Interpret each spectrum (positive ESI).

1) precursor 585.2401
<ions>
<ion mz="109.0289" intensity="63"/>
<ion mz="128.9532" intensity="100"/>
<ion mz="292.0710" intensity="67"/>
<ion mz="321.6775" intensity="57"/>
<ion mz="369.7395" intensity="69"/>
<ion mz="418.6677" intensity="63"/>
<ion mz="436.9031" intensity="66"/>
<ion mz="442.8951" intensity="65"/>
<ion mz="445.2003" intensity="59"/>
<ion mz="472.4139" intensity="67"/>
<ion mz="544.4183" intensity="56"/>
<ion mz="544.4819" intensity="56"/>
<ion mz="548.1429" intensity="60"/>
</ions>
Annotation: Unassigned. Retention 40.2 min.

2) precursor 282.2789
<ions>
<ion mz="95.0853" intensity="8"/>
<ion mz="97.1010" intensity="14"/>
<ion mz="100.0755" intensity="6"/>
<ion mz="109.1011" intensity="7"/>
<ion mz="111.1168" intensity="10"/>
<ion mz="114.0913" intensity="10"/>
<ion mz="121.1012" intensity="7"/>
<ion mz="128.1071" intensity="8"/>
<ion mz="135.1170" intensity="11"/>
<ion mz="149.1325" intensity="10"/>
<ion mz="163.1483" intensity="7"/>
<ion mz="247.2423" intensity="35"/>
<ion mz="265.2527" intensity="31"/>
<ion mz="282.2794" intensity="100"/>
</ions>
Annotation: Lipid FA 18:1 amide (C18H35NO, [M+H]+), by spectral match. Retention 40.3 min.
Assigned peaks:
  m/z 95.0853 C7H11+
  m/z 97.1010 C7H13+
  m/z 100.0755 C5H10NO+
  m/z 109.1011 C8H13+
  m/z 111.1168 C8H15+
  m/z 114.0913 C6H12NO+
  m/z 121.1012 C9H13+
  m/z 128.1071 C7H14NO+
  m/z 135.1170 C10H15+
  m/z 149.1325 C11H17+
  m/z 247.2423 C18H31+ loss of H2O + NH3
  m/z 265.2527 C18H33O+ loss of NH3
  m/z 282.2794 C18H36NO+ (precursor)

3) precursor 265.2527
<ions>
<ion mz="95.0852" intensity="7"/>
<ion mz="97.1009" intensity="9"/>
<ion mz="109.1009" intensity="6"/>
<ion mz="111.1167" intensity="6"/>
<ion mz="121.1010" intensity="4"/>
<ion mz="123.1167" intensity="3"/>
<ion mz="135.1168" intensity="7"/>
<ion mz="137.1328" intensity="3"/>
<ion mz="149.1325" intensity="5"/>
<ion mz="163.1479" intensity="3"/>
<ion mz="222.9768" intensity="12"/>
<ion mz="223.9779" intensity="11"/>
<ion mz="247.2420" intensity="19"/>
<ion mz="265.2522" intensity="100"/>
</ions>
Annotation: Composition C18H33O+; not identified further. Class: Fatty Acyls. Retention 40.7 min.
Assigned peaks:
  m/z 95.0852 C7H11+
  m/z 97.1009 C7H13+
  m/z 109.1009 C8H13+
  m/z 111.1167 C8H15+
  m/z 121.1010 C9H13+
  m/z 123.1167 C9H15+
  m/z 135.1168 C10H15+
  m/z 137.1328 C10H17+
  m/z 149.1325 C11H17+
  m/z 163.1479 C12H19+
  m/z 247.2420 C18H31+ loss of H2O
  m/z 265.2522 C18H33O+ (precursor)

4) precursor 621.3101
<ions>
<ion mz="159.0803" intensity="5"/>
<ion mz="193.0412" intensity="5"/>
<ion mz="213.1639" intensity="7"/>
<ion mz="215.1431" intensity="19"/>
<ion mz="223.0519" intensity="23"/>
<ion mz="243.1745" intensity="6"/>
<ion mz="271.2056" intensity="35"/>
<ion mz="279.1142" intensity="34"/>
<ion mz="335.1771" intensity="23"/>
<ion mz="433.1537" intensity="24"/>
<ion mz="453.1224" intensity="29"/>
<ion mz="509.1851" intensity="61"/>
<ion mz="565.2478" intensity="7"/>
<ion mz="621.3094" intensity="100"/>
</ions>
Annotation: Ion C33H51O7P2+, likely [M+H]+ of C33H50O7P2; structure open. Retention 40.9 min.
Assigned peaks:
  m/z 159.0803 C11H11O+
  m/z 213.1639 C16H21+
  m/z 215.1431 C15H19O+
  m/z 223.0519 C11H12O3P+
  m/z 243.1745 C17H23O+
  m/z 271.2056 C19H27O+
  m/z 279.1142 C15H20O3P+
  m/z 335.1771 C19H28O3P+
  m/z 433.1537 C19H31O7P2+
  m/z 453.1224 C21H27O7P2+
  m/z 509.1851 C25H35O7P2+
  m/z 565.2478 C29H43O7P2+ loss of C4H8
  m/z 621.3094 C33H51O7P2+ (precursor)
Structure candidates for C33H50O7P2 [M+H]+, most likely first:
  CC(C)(C)c1ccc(OP2OCC3(CO2)COP(=O)(Oc2ccc(C(C)(C)C)cc2C(C)(C)C)OC3)c(C(C)(C)C)c1 0.30
  CC(C)(C)c1ccc(OP2(=O)OCC3(CO2)COP(=O)(c2ccc(C(C)(C)C)cc2C(C)(C)C)OC3)c(C(C)(C)C)c1 (in silico) 0.04
  something else 0.66

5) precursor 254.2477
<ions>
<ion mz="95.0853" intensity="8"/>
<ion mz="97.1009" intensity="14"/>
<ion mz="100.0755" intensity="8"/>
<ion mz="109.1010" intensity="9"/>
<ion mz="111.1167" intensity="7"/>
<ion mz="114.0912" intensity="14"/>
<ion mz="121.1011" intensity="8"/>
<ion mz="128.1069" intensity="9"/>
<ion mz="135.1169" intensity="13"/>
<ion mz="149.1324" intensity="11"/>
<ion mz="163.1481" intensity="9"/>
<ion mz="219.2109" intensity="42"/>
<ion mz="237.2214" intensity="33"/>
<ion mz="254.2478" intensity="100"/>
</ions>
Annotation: Ion C16H32NO+, likely [M+H]+ of C16H31NO; structure open. Retention 41.0 min.
Assigned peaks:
  m/z 95.0853 C7H11+
  m/z 97.1009 C7H13+
  m/z 100.0755 C5H10NO+
  m/z 109.1010 C8H13+
  m/z 111.1167 C8H15+
  m/z 114.0912 C6H12NO+
  m/z 121.1011 C9H13+
  m/z 128.1069 C7H14NO+
  m/z 135.1169 C10H15+
  m/z 219.2109 C16H27+ loss of H2O + NH3
  m/z 237.2214 C16H29O+ loss of NH3
  m/z 254.2478 C16H32NO+ (precursor)

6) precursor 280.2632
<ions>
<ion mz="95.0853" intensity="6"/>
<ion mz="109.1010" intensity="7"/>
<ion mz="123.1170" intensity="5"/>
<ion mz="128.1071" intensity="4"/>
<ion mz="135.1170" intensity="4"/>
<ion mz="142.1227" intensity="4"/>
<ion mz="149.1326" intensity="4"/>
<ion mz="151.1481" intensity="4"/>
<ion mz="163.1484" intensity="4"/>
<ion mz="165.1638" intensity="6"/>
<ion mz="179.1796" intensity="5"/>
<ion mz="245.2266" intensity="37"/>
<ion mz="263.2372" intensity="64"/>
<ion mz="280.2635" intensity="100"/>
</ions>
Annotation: Composition C18H34NO+; not identified further. Class: Fatty Acyls. Retention 41.0 min.
Assigned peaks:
  m/z 95.0853 C7H11+
  m/z 109.1010 C8H13+
  m/z 123.1170 C9H15+
  m/z 128.1071 C7H14NO+
  m/z 135.1170 C10H15+
  m/z 142.1227 C8H16NO+
  m/z 149.1326 C11H17+
  m/z 151.1481 C11H19+
  m/z 163.1484 C12H19+
  m/z 165.1638 C12H21+
  m/z 179.1796 C13H23+
  m/z 245.2266 C18H29+ loss of H2O + NH3
  m/z 263.2372 C18H31O+ loss of NH3
  m/z 280.2635 C18H34NO+ (precursor)

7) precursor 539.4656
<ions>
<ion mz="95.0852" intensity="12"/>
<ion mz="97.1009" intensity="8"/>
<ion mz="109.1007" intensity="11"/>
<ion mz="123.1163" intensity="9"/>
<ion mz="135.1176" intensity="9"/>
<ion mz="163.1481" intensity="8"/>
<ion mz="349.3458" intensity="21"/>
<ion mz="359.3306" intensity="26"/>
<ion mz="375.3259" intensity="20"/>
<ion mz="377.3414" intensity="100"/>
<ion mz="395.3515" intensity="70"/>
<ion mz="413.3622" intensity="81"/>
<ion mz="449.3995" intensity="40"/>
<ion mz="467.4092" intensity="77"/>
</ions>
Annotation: Ion C33H63O5+; neutral C33H62O5, RDBE 3; structure open. Retention 41.4 min.
Assigned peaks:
  m/z 95.0852 C7H11+
  m/z 97.1009 C7H13+
  m/z 109.1007 C8H13+
  m/z 123.1163 C9H15+
  m/z 135.1176 C10H15+
  m/z 163.1481 C12H19+
  m/z 349.3458 C24H45O+
  m/z 377.3414 C25H45O2+
  m/z 395.3515 C25H47O3+
  m/z 413.3622 C25H49O4+
  m/z 449.3995 C29H53O3+ loss of C4H10O2
  m/z 467.4092 C29H55O4+ loss of C4H8O

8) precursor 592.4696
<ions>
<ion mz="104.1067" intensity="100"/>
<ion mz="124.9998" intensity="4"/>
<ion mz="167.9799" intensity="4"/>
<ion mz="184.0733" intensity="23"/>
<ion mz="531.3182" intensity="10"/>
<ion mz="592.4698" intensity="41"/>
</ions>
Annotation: [M+H]+ of LPC O-24:1, C32H66NO6P. Retention 41.7 min.
Assigned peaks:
  m/z 104.1067 C5H14NO+
  m/z 184.0733 C5H15NO4P+
  m/z 592.4698 C32H67NO6P+ (precursor)

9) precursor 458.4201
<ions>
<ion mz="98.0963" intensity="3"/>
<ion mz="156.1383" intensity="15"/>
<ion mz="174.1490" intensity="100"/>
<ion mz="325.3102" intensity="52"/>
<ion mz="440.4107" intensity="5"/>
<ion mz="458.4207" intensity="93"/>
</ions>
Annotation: Ion C27H56NO4+, likely [M+H]+ of C27H55NO4; structure open. Class: Fatty Acyls. Retention 41.8 min.
Assigned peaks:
  m/z 156.1383 C9H18NO+
  m/z 174.1490 C9H20NO2+
  m/z 325.3102 C21H41O2+
  m/z 440.4107 C27H54NO3+ loss of H2O
  m/z 458.4207 C27H56NO4+ (precursor)
Structure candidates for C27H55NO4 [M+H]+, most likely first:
  CCCCCCCCCCCCCCCCCC(=O)OC(C)CN(CC(C)O)CC(C)O (in silico) 0.10
  something else 0.90

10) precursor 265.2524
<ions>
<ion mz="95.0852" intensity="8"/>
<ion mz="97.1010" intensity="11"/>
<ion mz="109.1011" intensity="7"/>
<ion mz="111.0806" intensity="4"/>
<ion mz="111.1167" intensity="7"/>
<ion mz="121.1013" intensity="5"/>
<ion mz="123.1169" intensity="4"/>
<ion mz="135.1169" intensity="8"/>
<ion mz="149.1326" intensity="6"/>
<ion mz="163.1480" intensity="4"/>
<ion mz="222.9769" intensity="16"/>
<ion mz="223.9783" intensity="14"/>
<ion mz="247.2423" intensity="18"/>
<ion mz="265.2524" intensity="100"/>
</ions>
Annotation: Composition C18H33O+; not identified further. Retention 41.8 min.
Assigned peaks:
  m/z 95.0852 C7H11+
  m/z 97.1010 C7H13+
  m/z 109.1011 C8H13+
  m/z 111.0806 C7H11O+
  m/z 111.1167 C8H15+
  m/z 121.1013 C9H13+
  m/z 123.1169 C9H15+
  m/z 135.1169 C10H15+
  m/z 149.1326 C11H17+
  m/z 163.1480 C12H19+
  m/z 247.2423 C18H31+ loss of H2O
  m/z 265.2524 C18H33O+ (precursor)

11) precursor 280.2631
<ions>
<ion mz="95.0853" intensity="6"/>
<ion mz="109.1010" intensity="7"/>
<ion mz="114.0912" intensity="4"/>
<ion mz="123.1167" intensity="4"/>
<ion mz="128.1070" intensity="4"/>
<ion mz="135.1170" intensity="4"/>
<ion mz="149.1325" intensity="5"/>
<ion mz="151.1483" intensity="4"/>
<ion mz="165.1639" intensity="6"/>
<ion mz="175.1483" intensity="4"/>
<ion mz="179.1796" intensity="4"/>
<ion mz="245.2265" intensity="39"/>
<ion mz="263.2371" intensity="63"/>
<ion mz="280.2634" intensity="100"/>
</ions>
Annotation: Composition C18H34NO+; not identified further. Retention 42.1 min.
Assigned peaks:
  m/z 95.0853 C7H11+
  m/z 109.1010 C8H13+
  m/z 114.0912 C6H12NO+
  m/z 123.1167 C9H15+
  m/z 128.1070 C7H14NO+
  m/z 135.1170 C10H15+
  m/z 149.1325 C11H17+
  m/z 151.1483 C11H19+
  m/z 165.1639 C12H21+
  m/z 179.1796 C13H23+
  m/z 245.2265 C18H29+ loss of H2O + NH3
  m/z 263.2371 C18H31O+ loss of NH3
  m/z 280.2634 C18H34NO+ (precursor)

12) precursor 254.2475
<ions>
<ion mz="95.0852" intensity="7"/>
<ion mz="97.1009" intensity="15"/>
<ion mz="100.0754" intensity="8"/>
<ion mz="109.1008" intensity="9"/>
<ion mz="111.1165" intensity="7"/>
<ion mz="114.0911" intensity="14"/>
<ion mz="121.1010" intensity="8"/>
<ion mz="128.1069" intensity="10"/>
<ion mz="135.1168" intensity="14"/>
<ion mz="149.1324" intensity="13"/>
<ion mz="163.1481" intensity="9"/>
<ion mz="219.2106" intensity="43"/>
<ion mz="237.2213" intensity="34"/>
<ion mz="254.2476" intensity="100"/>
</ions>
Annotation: Ion C16H32NO+, likely [M+H]+ of C16H31NO; structure open. Retention 42.1 min.
Assigned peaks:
  m/z 95.0852 C7H11+
  m/z 97.1009 C7H13+
  m/z 100.0754 C5H10NO+
  m/z 109.1008 C8H13+
  m/z 111.1165 C8H15+
  m/z 114.0911 C6H12NO+
  m/z 121.1010 C9H13+
  m/z 128.1069 C7H14NO+
  m/z 135.1168 C10H15+
  m/z 219.2106 C16H27+ loss of H2O + NH3
  m/z 237.2213 C16H29O+ loss of NH3
  m/z 254.2476 C16H32NO+ (precursor)

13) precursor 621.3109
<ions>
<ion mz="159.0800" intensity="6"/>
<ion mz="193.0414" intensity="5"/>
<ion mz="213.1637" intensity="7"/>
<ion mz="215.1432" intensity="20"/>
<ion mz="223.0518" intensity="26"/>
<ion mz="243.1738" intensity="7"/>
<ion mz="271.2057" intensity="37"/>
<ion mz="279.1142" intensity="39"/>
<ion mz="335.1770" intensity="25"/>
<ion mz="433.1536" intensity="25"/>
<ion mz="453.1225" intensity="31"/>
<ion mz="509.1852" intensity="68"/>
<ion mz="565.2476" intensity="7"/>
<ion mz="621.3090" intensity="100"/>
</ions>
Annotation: Ion C33H51O7P2+, likely [M+H]+ of C33H50O7P2; structure open. Retention 42.2 min.
Assigned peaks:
  m/z 159.0800 C11H11O+
  m/z 213.1637 C16H21+
  m/z 215.1432 C15H19O+
  m/z 223.0518 C11H12O3P+
  m/z 243.1738 C17H23O+
  m/z 271.2057 C19H27O+
  m/z 279.1142 C15H20O3P+
  m/z 335.1770 C19H28O3P+
  m/z 433.1536 C19H31O7P2+
  m/z 453.1225 C21H27O7P2+
  m/z 509.1852 C25H35O7P2+
  m/z 565.2476 C29H43O7P2+ loss of C4H8
  m/z 621.3090 C33H51O7P2+ (precursor)
Structure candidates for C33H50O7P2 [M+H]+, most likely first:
  CC(C)(C)c1ccc(OP2OCC3(CO2)COP(=O)(Oc2ccc(C(C)(C)C)cc2C(C)(C)C)OC3)c(C(C)(C)C)c1 0.30
  CC(C)(C)c1ccc(OP2(=O)OCC3(CO2)COP(=O)(c2ccc(C(C)(C)C)cc2C(C)(C)C)OC3)c(C(C)(C)C)c1 (in silico) 0.04
  something else 0.66

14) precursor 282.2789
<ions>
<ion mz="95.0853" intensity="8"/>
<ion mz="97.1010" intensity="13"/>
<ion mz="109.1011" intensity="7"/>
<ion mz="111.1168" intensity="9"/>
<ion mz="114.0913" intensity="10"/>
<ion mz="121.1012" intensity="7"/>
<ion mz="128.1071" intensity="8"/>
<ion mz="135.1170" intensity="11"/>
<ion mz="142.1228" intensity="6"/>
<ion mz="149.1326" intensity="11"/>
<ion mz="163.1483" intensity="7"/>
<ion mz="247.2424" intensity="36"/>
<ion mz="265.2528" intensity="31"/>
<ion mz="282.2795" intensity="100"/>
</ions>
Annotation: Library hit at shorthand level: FA 18:1 amide | C18H35NO | [M+H]+. Retention 42.6 min.
Assigned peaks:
  m/z 95.0853 C7H11+
  m/z 97.1010 C7H13+
  m/z 109.1011 C8H13+
  m/z 111.1168 C8H15+
  m/z 114.0913 C6H12NO+
  m/z 121.1012 C9H13+
  m/z 128.1071 C7H14NO+
  m/z 135.1170 C10H15+
  m/z 142.1228 C8H16NO+
  m/z 149.1326 C11H17+
  m/z 247.2424 C18H31+ loss of H2O + NH3
  m/z 265.2528 C18H33O+ loss of NH3
  m/z 282.2795 C18H36NO+ (precursor)

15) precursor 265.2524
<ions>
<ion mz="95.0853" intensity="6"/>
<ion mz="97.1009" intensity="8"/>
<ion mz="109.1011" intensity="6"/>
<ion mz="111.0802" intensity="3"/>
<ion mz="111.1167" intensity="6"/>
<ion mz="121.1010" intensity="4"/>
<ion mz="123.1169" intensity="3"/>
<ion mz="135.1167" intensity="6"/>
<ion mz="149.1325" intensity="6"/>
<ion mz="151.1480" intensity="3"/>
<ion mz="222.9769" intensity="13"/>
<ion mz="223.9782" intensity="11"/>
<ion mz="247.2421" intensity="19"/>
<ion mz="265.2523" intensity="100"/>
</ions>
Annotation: Composition C18H33O+; not identified further. Retention 43.0 min.
Assigned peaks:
  m/z 95.0853 C7H11+
  m/z 97.1009 C7H13+
  m/z 109.1011 C8H13+
  m/z 111.0802 C7H11O+
  m/z 111.1167 C8H15+
  m/z 121.1010 C9H13+
  m/z 123.1169 C9H15+
  m/z 135.1167 C10H15+
  m/z 149.1325 C11H17+
  m/z 151.1480 C11H19+
  m/z 247.2421 C18H31+ loss of H2O
  m/z 265.2523 C18H33O+ (precursor)

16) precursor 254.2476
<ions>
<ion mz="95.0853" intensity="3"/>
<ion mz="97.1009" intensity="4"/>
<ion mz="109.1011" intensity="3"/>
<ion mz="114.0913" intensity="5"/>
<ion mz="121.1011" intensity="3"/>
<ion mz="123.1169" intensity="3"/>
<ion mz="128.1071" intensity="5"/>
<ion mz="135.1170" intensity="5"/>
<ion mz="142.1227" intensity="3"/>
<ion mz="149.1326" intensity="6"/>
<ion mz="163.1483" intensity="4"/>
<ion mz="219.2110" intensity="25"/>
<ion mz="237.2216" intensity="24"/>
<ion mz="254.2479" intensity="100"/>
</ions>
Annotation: Ion C16H32NO+, likely [M+H]+ of C16H31NO; structure open. Retention 43.1 min.
Assigned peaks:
  m/z 95.0853 C7H11+
  m/z 97.1009 C7H13+
  m/z 109.1011 C8H13+
  m/z 114.0913 C6H12NO+
  m/z 121.1011 C9H13+
  m/z 123.1169 C9H15+
  m/z 128.1071 C7H14NO+
  m/z 135.1170 C10H15+
  m/z 142.1227 C8H16NO+
  m/z 219.2110 C16H27+ loss of H2O + NH3
  m/z 237.2216 C16H29O+ loss of NH3
  m/z 254.2479 C16H32NO+ (precursor)

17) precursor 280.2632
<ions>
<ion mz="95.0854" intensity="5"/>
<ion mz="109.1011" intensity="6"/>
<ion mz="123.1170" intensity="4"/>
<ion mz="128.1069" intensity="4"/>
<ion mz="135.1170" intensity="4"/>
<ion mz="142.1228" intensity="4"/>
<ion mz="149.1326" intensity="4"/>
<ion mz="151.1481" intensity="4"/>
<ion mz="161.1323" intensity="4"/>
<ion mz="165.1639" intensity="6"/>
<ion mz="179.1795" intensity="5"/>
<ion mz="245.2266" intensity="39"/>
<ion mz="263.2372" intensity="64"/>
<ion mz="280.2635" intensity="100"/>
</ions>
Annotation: Composition C18H34NO+; not identified further. Class: Fatty Acyls. Retention 43.3 min.
Assigned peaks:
  m/z 95.0854 C7H11+
  m/z 109.1011 C8H13+
  m/z 123.1170 C9H15+
  m/z 128.1069 C7H14NO+
  m/z 135.1170 C10H15+
  m/z 142.1228 C8H16NO+
  m/z 149.1326 C11H17+
  m/z 151.1481 C11H19+
  m/z 165.1639 C12H21+
  m/z 179.1795 C13H23+
  m/z 245.2266 C18H29+ loss of H2O + NH3
  m/z 263.2372 C18H31O+ loss of NH3
  m/z 280.2635 C18H34NO+ (precursor)

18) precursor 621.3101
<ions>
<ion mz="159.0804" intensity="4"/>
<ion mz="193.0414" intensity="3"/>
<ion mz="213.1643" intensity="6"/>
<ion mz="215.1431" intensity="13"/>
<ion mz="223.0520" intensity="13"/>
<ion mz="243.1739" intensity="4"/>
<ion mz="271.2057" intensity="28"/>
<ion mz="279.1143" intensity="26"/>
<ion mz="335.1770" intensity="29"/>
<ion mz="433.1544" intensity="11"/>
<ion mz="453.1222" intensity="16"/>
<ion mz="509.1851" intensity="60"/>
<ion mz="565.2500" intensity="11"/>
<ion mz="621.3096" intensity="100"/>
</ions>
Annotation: Ion C33H51O7P2+, likely [M+H]+ of C33H50O7P2; structure open. Class: Benzene and substituted derivatives. Retention 43.3 min.
Assigned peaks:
  m/z 159.0804 C11H11O+
  m/z 213.1643 C16H21+
  m/z 215.1431 C15H19O+
  m/z 223.0520 C11H12O3P+
  m/z 243.1739 C17H23O+
  m/z 271.2057 C19H27O+
  m/z 279.1143 C15H20O3P+
  m/z 335.1770 C19H28O3P+
  m/z 433.1544 C19H31O7P2+
  m/z 453.1222 C21H27O7P2+
  m/z 509.1851 C25H35O7P2+
  m/z 565.2500 C29H43O7P2+ loss of C4H8
  m/z 621.3096 C33H51O7P2+ (precursor)
Structure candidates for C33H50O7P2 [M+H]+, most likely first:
  CC(C)(C)c1ccc(OP2OCC3(CO2)COP(=O)(Oc2ccc(C(C)(C)C)cc2C(C)(C)C)OC3)c(C(C)(C)C)c1 0.30
  CC(C)(C)c1ccc(OP2(=O)OCC3(CO2)COP(=O)(c2ccc(C(C)(C)C)cc2C(C)(C)C)OC3)c(C(C)(C)C)c1 (in silico) 0.04
  something else 0.66

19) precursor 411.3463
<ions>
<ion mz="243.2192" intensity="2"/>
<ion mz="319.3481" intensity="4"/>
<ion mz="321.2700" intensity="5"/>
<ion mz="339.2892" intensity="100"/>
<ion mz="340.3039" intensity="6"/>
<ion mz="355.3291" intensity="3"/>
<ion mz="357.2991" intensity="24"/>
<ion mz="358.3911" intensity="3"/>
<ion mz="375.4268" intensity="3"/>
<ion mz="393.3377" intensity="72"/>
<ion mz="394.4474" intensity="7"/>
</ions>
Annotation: Composition C25H47O4+; not identified further. Retention 43.6 min.
Assigned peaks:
  m/z 339.2892 C21H39O3+ loss of C4H8O
  m/z 357.2991 C21H41O4+ loss of C4H6
  m/z 393.3377 C25H45O3+ loss of H2O

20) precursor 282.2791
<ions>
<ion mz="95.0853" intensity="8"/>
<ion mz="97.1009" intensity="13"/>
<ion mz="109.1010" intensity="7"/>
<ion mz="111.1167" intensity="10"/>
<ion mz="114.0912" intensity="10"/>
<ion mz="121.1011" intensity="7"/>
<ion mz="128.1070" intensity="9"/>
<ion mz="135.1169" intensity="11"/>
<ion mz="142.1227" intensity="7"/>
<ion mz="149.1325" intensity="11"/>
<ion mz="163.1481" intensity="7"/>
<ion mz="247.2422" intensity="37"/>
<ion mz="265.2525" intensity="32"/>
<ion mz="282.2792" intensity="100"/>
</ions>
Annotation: FA 18:1 amide, C18H35NO, [M+H]+ (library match). Retention 43.6 min.
Assigned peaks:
  m/z 95.0853 C7H11+
  m/z 97.1009 C7H13+
  m/z 109.1010 C8H13+
  m/z 111.1167 C8H15+
  m/z 114.0912 C6H12NO+
  m/z 121.1011 C9H13+
  m/z 128.1070 C7H14NO+
  m/z 135.1169 C10H15+
  m/z 142.1227 C8H16NO+
  m/z 149.1325 C11H17+
  m/z 247.2422 C18H31+ loss of H2O + NH3
  m/z 265.2525 C18H33O+ loss of NH3
  m/z 282.2792 C18H36NO+ (precursor)

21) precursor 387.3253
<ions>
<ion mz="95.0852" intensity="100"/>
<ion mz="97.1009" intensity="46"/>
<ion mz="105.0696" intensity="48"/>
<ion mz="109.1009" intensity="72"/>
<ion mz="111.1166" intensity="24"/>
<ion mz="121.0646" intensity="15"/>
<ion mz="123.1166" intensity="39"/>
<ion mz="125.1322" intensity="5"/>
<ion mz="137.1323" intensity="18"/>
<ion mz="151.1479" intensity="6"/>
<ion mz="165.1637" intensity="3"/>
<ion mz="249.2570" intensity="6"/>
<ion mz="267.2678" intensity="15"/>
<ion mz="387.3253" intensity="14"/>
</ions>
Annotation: Composition C26H43O2+; not identified further. Retention 43.9 min.
Assigned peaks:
  m/z 95.0852 C7H11+
  m/z 97.1009 C7H13+
  m/z 105.0696 C8H9+
  m/z 109.1009 C8H13+
  m/z 111.1166 C8H15+
  m/z 121.0646 C8H9O+
  m/z 123.1166 C9H15+
  m/z 125.1322 C9H17+
  m/z 137.1323 C10H17+
  m/z 151.1479 C11H19+
  m/z 249.2570 C18H33+
  m/z 267.2678 C18H35O+
  m/z 387.3253 C26H43O2+ (precursor)

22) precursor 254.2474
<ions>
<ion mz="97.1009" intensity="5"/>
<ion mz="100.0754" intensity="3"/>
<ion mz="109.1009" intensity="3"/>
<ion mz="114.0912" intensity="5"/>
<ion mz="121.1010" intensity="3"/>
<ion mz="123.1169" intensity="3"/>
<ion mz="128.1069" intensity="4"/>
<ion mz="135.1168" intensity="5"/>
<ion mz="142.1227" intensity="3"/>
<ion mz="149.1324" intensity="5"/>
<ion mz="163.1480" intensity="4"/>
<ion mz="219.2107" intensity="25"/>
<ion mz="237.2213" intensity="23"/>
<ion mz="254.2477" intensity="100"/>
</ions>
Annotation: Ion C16H32NO+, likely [M+H]+ of C16H31NO; structure open. Retention 44.1 min.
Assigned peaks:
  m/z 97.1009 C7H13+
  m/z 100.0754 C5H10NO+
  m/z 109.1009 C8H13+
  m/z 114.0912 C6H12NO+
  m/z 121.1010 C9H13+
  m/z 123.1169 C9H15+
  m/z 128.1069 C7H14NO+
  m/z 135.1168 C10H15+
  m/z 142.1227 C8H16NO+
  m/z 219.2107 C16H27+ loss of H2O + NH3
  m/z 237.2213 C16H29O+ loss of NH3
  m/z 254.2477 C16H32NO+ (precursor)

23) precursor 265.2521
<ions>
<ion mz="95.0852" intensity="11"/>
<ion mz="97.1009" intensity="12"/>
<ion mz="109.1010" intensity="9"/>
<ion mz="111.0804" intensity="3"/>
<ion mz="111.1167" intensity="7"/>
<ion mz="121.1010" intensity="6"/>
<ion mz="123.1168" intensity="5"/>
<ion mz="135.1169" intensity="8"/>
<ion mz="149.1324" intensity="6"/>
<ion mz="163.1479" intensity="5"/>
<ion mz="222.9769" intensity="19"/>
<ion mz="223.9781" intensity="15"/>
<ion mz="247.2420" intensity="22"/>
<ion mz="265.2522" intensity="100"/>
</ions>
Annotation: Composition C18H33O+; not identified further. Class: Fatty Acyls. Retention 44.1 min.
Assigned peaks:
  m/z 95.0852 C7H11+
  m/z 97.1009 C7H13+
  m/z 109.1010 C8H13+
  m/z 111.0804 C7H11O+
  m/z 111.1167 C8H15+
  m/z 121.1010 C9H13+
  m/z 123.1168 C9H15+
  m/z 135.1169 C10H15+
  m/z 149.1324 C11H17+
  m/z 163.1479 C12H19+
  m/z 247.2420 C18H31+ loss of H2O
  m/z 265.2522 C18H33O+ (precursor)

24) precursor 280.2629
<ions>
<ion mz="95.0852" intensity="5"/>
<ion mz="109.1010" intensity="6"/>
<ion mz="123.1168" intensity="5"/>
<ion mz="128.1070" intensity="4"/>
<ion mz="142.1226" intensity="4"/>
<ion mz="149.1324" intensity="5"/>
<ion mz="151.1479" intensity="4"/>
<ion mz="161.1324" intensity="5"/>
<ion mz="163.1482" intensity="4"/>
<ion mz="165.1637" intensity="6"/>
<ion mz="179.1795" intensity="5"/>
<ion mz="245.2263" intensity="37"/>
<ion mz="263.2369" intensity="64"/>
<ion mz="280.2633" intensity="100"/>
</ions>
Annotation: Composition C18H34NO+; not identified further. Retention 44.4 min.
Assigned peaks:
  m/z 95.0852 C7H11+
  m/z 109.1010 C8H13+
  m/z 123.1168 C9H15+
  m/z 128.1070 C7H14NO+
  m/z 142.1226 C8H16NO+
  m/z 149.1324 C11H17+
  m/z 151.1479 C11H19+
  m/z 163.1482 C12H19+
  m/z 165.1637 C12H21+
  m/z 179.1795 C13H23+
  m/z 245.2263 C18H29+ loss of H2O + NH3
  m/z 263.2369 C18H31O+ loss of NH3
  m/z 280.2633 C18H34NO+ (precursor)

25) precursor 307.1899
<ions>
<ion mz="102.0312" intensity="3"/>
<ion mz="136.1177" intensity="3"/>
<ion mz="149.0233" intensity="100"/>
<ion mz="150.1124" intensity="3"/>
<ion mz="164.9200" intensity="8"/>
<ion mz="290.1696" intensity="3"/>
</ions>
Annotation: Ion C18H27O4+, likely [M+H]+ of C18H26O4; structure open. Retention 44.5 min.
Assigned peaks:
  m/z 149.0233 C8H5O3+
Structure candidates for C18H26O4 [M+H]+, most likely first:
  Dipentyl phthalate, CCCCCOC(=O)c1ccccc1C(=O)OCCCCC 0.30
  Monoisodecyl phthalate, CC(C)CCCCCCCOC(=O)c1ccccc1C(=O)O 0.04
  2-{[(6-ethyloctyl)oxy]carbonyl}benzoic acid, CCC(CC)CCCCCOC(=O)c1ccccc1C(=O)O 0.03
  something else 0.63

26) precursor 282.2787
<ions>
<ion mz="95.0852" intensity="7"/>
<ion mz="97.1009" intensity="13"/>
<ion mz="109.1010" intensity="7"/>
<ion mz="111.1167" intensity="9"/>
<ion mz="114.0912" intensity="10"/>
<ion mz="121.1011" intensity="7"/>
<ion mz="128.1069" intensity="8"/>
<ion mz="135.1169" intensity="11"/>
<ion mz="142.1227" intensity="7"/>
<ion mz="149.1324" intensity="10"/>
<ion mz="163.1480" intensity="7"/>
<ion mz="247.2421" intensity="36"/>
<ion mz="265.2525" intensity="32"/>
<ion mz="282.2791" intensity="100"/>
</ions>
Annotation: C18H35NO, seen as [M+H]+: FA 18:1 amide. Retention 44.8 min.
Assigned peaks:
  m/z 95.0852 C7H11+
  m/z 97.1009 C7H13+
  m/z 109.1010 C8H13+
  m/z 111.1167 C8H15+
  m/z 114.0912 C6H12NO+
  m/z 121.1011 C9H13+
  m/z 128.1069 C7H14NO+
  m/z 135.1169 C10H15+
  m/z 142.1227 C8H16NO+
  m/z 149.1324 C11H17+
  m/z 247.2421 C18H31+ loss of H2O + NH3
  m/z 265.2525 C18H33O+ loss of NH3
  m/z 282.2791 C18H36NO+ (precursor)

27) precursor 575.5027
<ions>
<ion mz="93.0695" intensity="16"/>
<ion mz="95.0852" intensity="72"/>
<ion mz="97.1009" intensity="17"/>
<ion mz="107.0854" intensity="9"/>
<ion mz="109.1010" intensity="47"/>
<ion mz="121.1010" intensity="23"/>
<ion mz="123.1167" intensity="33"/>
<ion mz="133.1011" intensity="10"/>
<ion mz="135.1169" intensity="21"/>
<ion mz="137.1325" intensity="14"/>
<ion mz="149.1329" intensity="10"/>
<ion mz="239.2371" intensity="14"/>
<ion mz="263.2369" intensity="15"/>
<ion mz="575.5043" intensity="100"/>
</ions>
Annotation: Composition C37H67O4+; not identified further. Retention 44.9 min.
Assigned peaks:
  m/z 93.0695 C7H9+
  m/z 95.0852 C7H11+
  m/z 97.1009 C7H13+
  m/z 107.0854 C8H11+
  m/z 109.1010 C8H13+
  m/z 121.1010 C9H13+
  m/z 123.1167 C9H15+
  m/z 133.1011 C10H13+
  m/z 135.1169 C10H15+
  m/z 137.1325 C10H17+
  m/z 149.1329 C11H17+
  m/z 239.2371 C16H31O+
  m/z 263.2369 C18H31O+
  m/z 575.5043 C37H67O4+ (precursor)

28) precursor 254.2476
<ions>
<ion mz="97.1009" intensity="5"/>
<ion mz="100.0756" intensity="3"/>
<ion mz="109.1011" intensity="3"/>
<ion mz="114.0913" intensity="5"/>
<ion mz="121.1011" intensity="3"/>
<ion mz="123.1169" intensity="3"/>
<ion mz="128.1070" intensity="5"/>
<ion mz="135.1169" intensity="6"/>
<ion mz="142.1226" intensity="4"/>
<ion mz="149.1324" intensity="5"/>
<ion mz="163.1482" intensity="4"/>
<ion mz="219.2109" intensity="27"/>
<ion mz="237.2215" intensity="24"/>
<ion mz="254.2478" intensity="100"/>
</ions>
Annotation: Ion C16H32NO+, likely [M+H]+ of C16H31NO; structure open. Retention 45.2 min.
Assigned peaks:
  m/z 97.1009 C7H13+
  m/z 100.0756 C5H10NO+
  m/z 109.1011 C8H13+
  m/z 114.0913 C6H12NO+
  m/z 121.1011 C9H13+
  m/z 123.1169 C9H15+
  m/z 128.1070 C7H14NO+
  m/z 135.1169 C10H15+
  m/z 142.1226 C8H16NO+
  m/z 219.2109 C16H27+ loss of H2O + NH3
  m/z 237.2215 C16H29O+ loss of NH3
  m/z 254.2478 C16H32NO+ (precursor)

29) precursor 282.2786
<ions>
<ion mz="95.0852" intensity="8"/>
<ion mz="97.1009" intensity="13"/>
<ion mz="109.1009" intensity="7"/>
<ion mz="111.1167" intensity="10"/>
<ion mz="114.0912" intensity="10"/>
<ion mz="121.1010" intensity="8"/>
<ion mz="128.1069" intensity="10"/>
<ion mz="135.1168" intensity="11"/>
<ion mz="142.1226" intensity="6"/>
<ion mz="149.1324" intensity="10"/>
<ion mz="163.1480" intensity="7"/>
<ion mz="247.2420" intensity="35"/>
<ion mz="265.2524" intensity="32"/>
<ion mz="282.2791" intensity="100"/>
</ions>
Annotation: C18H35NO, seen as [M+H]+: FA 18:1 amide. Retention 45.8 min.
Assigned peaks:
  m/z 95.0852 C7H11+
  m/z 97.1009 C7H13+
  m/z 109.1009 C8H13+
  m/z 111.1167 C8H15+
  m/z 114.0912 C6H12NO+
  m/z 121.1010 C9H13+
  m/z 128.1069 C7H14NO+
  m/z 135.1168 C10H15+
  m/z 142.1226 C8H16NO+
  m/z 149.1324 C11H17+
  m/z 247.2420 C18H31+ loss of H2O + NH3
  m/z 265.2524 C18H33O+ loss of NH3
  m/z 282.2791 C18H36NO+ (precursor)

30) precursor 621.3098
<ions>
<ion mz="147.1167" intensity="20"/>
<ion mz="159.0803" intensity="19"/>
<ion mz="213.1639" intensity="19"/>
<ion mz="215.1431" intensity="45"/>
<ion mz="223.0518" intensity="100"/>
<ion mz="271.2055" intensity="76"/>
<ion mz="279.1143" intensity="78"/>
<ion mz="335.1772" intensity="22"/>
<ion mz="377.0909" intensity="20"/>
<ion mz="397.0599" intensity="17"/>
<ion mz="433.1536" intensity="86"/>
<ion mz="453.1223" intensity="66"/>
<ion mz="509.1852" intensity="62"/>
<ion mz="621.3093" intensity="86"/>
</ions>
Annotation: Ion C33H51O7P2+, likely [M+H]+ of C33H50O7P2; structure open. Class: Benzene and substituted derivatives. Retention 46.4 min.
Assigned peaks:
  m/z 147.1167 C11H15+
  m/z 159.0803 C11H11O+
  m/z 213.1639 C16H21+
  m/z 215.1431 C15H19O+
  m/z 223.0518 C11H12O3P+
  m/z 271.2055 C19H27O+
  m/z 279.1143 C15H20O3P+
  m/z 335.1772 C19H28O3P+
  m/z 377.0909 C15H23O7P2+
  m/z 397.0599 C17H19O7P2+
  m/z 433.1536 C19H31O7P2+
  m/z 453.1223 C21H27O7P2+
  m/z 509.1852 C25H35O7P2+
  m/z 621.3093 C33H51O7P2+ (precursor)
Structure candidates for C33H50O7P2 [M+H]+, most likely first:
  CC(C)(C)c1ccc(OP2OCC3(CO2)COP(=O)(Oc2ccc(C(C)(C)C)cc2C(C)(C)C)OC3)c(C(C)(C)C)c1 0.30
  CC(C)(C)c1ccc(OP2(=O)OCC3(CO2)COP(=O)(c2ccc(C(C)(C)C)cc2C(C)(C)C)OC3)c(C(C)(C)C)c1 (in silico) 0.04
  something else 0.66

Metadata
Organism or sample type: Homo sapiens
Acquired on: LTQ Orbitrap Velos
Method: lipidomics, positive mode
Treatment: MERS-CoV expressing RFP infection
Material: Calu-3 2B4 cells
Time: 18 hours
Data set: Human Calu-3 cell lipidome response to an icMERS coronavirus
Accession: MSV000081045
